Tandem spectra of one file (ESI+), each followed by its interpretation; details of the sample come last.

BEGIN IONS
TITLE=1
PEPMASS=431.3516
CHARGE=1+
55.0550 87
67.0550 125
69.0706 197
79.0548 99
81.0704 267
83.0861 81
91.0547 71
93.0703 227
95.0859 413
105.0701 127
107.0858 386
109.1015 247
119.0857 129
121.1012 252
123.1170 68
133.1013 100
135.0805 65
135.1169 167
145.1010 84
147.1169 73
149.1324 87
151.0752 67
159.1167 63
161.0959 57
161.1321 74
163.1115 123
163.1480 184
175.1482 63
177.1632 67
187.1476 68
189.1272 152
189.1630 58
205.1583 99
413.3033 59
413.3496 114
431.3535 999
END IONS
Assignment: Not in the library, but it fragments like a known compound (CC(C(O)C=CC(C)(C)O)C1CCC2(C)C3C(=O)C=C4C(CCC(O)C4(C)C)C3(C)CCC12C) offset by -42.0106 = -C2H2O. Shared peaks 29, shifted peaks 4. Formula C28H46O3, [M+H]+. Treat the relationship as a lead only. CE 27.5.
Fragment ions: 431.3535 precursor; 205.1583 C14H21O+; 189.1630 C14H21+; 189.1272 C13H17O+; 187.1476 C14H19+; 175.1482 C13H19+; 163.1480 C12H19+; 161.1321 C12H17+; 161.0959 C11H13O+; 159.1167 C12H15+; 149.1324 C11H17+; 147.1169 C11H15+; 145.1010 C11H13+; 135.1169 C10H15+; 135.0805 C9H11O+; 133.1013 C10H13+; 123.1170 C9H15+; 121.1012 C9H13+; 119.0857 C9H11+; 109.1015 C8H13+; 107.0858 C8H11+; 105.0701 C8H9+; 95.0859 C7H11+; 93.0703 C7H9+; 83.0861 C6H11+; 81.0704 C6H9+; 79.0548 C6H7+; 69.0706 C5H9+; 67.0550 C5H7+; 55.0550 C4H7+

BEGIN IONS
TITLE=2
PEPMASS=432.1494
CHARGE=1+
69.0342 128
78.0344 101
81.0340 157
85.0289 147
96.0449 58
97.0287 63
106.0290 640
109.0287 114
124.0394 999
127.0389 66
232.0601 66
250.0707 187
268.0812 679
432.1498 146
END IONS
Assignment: The ion is C18H26NO11+. Confidence 1.00. CE 27.5.
Fragment ions: 432.1498 precursor; 268.0812 C12H14NO6+; 250.0707 C12H12NO5+; 232.0601 C12H10NO4+; 127.0389 C6H7O3+; 124.0394 C6H6NO2+; 109.0287 C6H5O2+; 106.0290 C6H4NO+; 97.0287 C5H5O2+; 96.0449 C5H6NO+; 85.0289 C4H5O2+; 81.0340 C5H5O+; 78.0344 C5H4N+; 69.0342 C4H5O+

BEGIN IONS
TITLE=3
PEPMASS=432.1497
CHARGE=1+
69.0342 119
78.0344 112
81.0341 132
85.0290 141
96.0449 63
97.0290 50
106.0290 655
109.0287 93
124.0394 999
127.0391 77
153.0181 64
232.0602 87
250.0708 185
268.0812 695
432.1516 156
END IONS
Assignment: The ion is C18H26NO11+. Class: Pyridines and derivatives. Confidence 1.00. CE 27.5.
Fragment ions: 432.1516 precursor; 268.0812 C12H14NO6+; 250.0708 C12H12NO5+; 232.0602 C12H10NO4+; 153.0181 C7H5O4+; 127.0391 C6H7O3+; 124.0394 C6H6NO2+; 109.0287 C6H5O2+; 106.0290 C6H4NO+; 97.0290 C5H5O2+; 96.0449 C5H6NO+; 85.0290 C4H5O2+; 81.0341 C5H5O+; 78.0344 C5H4N+; 69.0342 C4H5O+

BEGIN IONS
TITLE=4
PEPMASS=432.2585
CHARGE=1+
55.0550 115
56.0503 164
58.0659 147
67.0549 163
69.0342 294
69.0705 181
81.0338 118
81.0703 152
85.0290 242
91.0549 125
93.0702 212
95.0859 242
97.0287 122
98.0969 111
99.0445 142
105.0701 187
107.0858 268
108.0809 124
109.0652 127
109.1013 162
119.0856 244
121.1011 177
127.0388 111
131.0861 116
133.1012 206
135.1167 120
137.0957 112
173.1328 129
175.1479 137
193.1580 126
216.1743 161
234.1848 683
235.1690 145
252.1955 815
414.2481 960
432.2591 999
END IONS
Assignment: Ion C21H38NO8+, likely [M+H]+ of C21H37NO8; structure open. Confidence 0.82. CE 27.5.
Fragment ions: 432.2591 precursor; 414.2481 C21H36NO7+; 252.1955 C15H26NO2+; 235.1690 C15H23O2+; 234.1848 C15H24NO+; 216.1743 C15H22N+; 193.1580 C13H21O+; 175.1479 C13H19+; 173.1328 C13H17+; 137.0957 C9H13O+; 135.1167 C10H15+; 133.1012 C10H13+; 131.0861 C10H11+; 127.0388 C6H7O3+; 121.1011 C9H13+; 119.0856 C9H11+; 109.1013 C8H13+; 109.0652 C7H9O+; 108.0809 C7H10N+; 107.0858 C8H11+; 105.0701 C8H9+; 99.0445 C5H7O2+; 98.0969 C6H12N+; 97.0287 C5H5O2+; 95.0859 C7H11+; 93.0702 C7H9+; 91.0549 C7H7+; 85.0290 C4H5O2+; 81.0703 C6H9+; 81.0338 C5H5O+; 69.0705 C5H9+; 69.0342 C4H5O+; 67.0549 C5H7+; 58.0659 C3H8N+; 56.0503 C3H6N+; 55.0550 C4H7+

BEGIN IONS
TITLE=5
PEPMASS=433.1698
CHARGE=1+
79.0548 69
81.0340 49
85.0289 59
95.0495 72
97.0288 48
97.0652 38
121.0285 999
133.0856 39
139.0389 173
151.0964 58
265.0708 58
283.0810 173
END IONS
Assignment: Ion C19H29O11+; neutral C19H28O11, RDBE 6; structure open. CE 27.5.
Fragment ions: 283.0810 C13H15O7+; 151.0964 C6H15O4+; 139.0389 C7H7O3+; 121.0285 C7H5O2+; 97.0288 C5H5O2+; 95.0495 C6H7O+; 85.0289 C4H5O2+; 81.0340 C5H5O+; 79.0548 C6H7+

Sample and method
Study organism: Quercus aliena var. acutiserrata
Acquired on: Q Exactive
Dataset: Reference metabolome of Quercus aliena var. acutiserrata, several tissues, redundant spectra removed
